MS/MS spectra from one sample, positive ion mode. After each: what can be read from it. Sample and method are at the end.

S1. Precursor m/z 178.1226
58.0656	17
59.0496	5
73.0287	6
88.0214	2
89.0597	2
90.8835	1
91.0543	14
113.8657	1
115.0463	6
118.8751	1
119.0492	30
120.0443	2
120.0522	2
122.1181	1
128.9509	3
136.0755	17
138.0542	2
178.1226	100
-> Composition C11H16NO+; not identified further. Estimated probability 1.00. RT 2.2 min.
Chance of each structure for C11H16NO [M]+: trimethyl(phenacyl)azanium, C[N+](C)(C)CC(=O)c1ccccc1: 37%; (2-formylphenyl)methyl-trimethylazanium, C[N+](C)(C)Cc1ccccc1C=O: 14%; (3-formylphenyl)methyl-trimethylazanium, C[N+](C)(C)Cc1cccc(C=O)c1: 10%; (4-formylphenyl)methyl-trimethylazanium, C[N+](C)(C)Cc1ccc(C=O)cc1: 3%; something else: 36%
Peak assignments: 178.1226: precursor; 136.0755: C8H10NO+; 120.0443: C7H6NO+; 119.0492: C8H7O+; 91.0543: C7H7+; 59.0496: C3H7O+; 58.0656: C3H8N+

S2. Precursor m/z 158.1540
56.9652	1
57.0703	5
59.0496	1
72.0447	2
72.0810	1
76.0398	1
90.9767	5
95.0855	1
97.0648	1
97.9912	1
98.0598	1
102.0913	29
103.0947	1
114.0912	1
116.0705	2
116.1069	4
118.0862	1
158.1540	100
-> C9H20NO+; most likely C9H19NO as [M+H]+. No structure assigned. Estimated probability 0.94. RT 2.3 min.
Peak assignments: 158.1540: precursor; 116.1069: C6H14NO+; 102.0913: C5H12NO+; 72.0447: C3H6NO+; 57.0703: C4H9+

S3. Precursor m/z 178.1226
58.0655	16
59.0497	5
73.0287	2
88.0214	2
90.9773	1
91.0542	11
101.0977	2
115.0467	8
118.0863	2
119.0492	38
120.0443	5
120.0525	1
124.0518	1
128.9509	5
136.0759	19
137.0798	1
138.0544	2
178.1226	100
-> Composition C11H16NO+; not identified further. Estimated probability 1.00. RT 2.4 min.
Chance of each structure for C11H16NO [M]+: (2-formylphenyl)methyl-trimethylazanium, C[N+](C)(C)Cc1ccccc1C=O: 24%; trimethyl(phenacyl)azanium, C[N+](C)(C)CC(=O)c1ccccc1: 14%; (3-formylphenyl)methyl-trimethylazanium, C[N+](C)(C)Cc1cccc(C=O)c1: 10%; (4-formylphenyl)methyl-trimethylazanium, C[N+](C)(C)Cc1ccc(C=O)cc1: 6%; something else: 46%
Peak assignments: 178.1226: precursor; 136.0759: C8H10NO+; 120.0443: C7H6NO+; 119.0492: C8H7O+; 91.0542: C7H7+; 59.0497: C3H7O+; 58.0655: C3H8N+

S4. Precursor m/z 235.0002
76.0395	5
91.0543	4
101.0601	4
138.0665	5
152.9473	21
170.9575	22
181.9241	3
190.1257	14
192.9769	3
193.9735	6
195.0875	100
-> Not annotated. RT 2.4 min.

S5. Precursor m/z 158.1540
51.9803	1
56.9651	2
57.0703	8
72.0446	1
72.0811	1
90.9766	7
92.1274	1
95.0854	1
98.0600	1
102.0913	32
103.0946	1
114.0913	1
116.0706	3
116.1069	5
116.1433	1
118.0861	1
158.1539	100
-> C9H20NO+; most likely C9H19NO as [M+H]+. No structure assigned. Estimated probability 0.94. RT 2.4 min.
Peak assignments: 158.1539: precursor; 116.1069: C6H14NO+; 102.0913: C5H12NO+; 57.0703: C4H9+

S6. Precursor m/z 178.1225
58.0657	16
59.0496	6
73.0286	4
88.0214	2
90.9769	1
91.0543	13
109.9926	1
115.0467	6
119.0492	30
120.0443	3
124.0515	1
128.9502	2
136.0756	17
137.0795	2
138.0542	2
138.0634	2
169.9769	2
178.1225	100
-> Composition C11H16NO+; not identified further. Estimated probability 1.00. RT 2.6 min.
Chance of each structure for C11H16NO [M]+: (2-formylphenyl)methyl-trimethylazanium, C[N+](C)(C)Cc1ccccc1C=O: 24%; trimethyl(phenacyl)azanium, C[N+](C)(C)CC(=O)c1ccccc1: 14%; (3-formylphenyl)methyl-trimethylazanium, C[N+](C)(C)Cc1cccc(C=O)c1: 10%; (4-formylphenyl)methyl-trimethylazanium, C[N+](C)(C)Cc1ccc(C=O)cc1: 6%; something else: 46%
Peak assignments: 178.1225: precursor; 136.0756: C8H10NO+; 120.0443: C7H6NO+; 119.0492: C8H7O+; 91.0543: C7H7+; 59.0496: C3H7O+; 58.0657: C3H8N+

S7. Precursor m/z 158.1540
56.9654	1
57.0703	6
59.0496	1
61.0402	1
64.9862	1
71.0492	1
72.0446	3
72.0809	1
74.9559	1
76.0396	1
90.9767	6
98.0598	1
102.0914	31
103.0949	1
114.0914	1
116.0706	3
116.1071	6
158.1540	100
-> C9H20NO+; most likely C9H19NO as [M+H]+. No structure assigned. Estimated probability 0.93. RT 2.6 min.
Peak assignments: 158.1540: precursor; 116.1071: C6H14NO+; 102.0914: C5H12NO+; 72.0809: C4H10N+; 72.0446: C3H6NO+; 57.0703: C4H9+

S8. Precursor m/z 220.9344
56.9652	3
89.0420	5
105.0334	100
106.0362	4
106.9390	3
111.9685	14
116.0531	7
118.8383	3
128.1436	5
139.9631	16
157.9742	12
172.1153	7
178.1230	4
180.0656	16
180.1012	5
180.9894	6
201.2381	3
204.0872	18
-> Unknown. RT 2.7 min.

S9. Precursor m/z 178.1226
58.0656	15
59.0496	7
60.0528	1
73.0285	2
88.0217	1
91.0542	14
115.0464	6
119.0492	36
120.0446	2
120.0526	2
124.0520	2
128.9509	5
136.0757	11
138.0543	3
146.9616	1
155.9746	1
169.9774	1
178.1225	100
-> Composition C11H16NO+; not identified further. Estimated probability 1.00. RT 2.7 min.
Chance of each structure for C11H16NO [M]+: (2-formylphenyl)methyl-trimethylazanium, C[N+](C)(C)Cc1ccccc1C=O: 24%; trimethyl(phenacyl)azanium, C[N+](C)(C)CC(=O)c1ccccc1: 14%; (3-formylphenyl)methyl-trimethylazanium, C[N+](C)(C)Cc1cccc(C=O)c1: 10%; (4-formylphenyl)methyl-trimethylazanium, C[N+](C)(C)Cc1ccc(C=O)cc1: 6%; something else: 46%
Peak assignments: 178.1225: precursor; 136.0757: C8H10NO+; 120.0446: C7H6NO+; 119.0492: C8H7O+; 91.0542: C7H7+; 59.0496: C3H7O+; 58.0656: C3H8N+

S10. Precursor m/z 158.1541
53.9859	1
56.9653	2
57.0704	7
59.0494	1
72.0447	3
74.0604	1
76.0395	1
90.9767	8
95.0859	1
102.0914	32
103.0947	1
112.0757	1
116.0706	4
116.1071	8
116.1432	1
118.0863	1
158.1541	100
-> C9H20NO+; most likely C9H19NO as [M+H]+. No structure assigned. Estimated probability 0.92. RT 2.8 min.
Peak assignments: 158.1541: precursor; 116.1071: C6H14NO+; 102.0914: C5H12NO+; 72.0447: C3H6NO+; 57.0704: C4H9+

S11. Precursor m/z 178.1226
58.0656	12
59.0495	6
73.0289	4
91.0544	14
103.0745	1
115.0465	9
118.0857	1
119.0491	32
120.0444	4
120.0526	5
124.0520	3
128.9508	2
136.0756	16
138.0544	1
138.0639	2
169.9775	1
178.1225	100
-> Composition C11H16NO+; not identified further. Estimated probability 1.00. RT 2.9 min.
Chance of each structure for C11H16NO [M]+: (2-formylphenyl)methyl-trimethylazanium, C[N+](C)(C)Cc1ccccc1C=O: 24%; trimethyl(phenacyl)azanium, C[N+](C)(C)CC(=O)c1ccccc1: 14%; (3-formylphenyl)methyl-trimethylazanium, C[N+](C)(C)Cc1cccc(C=O)c1: 10%; (4-formylphenyl)methyl-trimethylazanium, C[N+](C)(C)Cc1ccc(C=O)cc1: 6%; something else: 46%
Peak assignments: 178.1225: precursor; 136.0756: C8H10NO+; 120.0444: C7H6NO+; 119.0491: C8H7O+; 91.0544: C7H7+; 59.0495: C3H7O+; 58.0656: C3H8N+

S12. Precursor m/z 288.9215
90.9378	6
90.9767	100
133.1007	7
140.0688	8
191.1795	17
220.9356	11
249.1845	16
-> Unknown. RT 2.9 min.

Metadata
Acquired on: Q Exactive
Method: C18 RP-UHPLC, Q Exactive, positive mode
Run type: blank
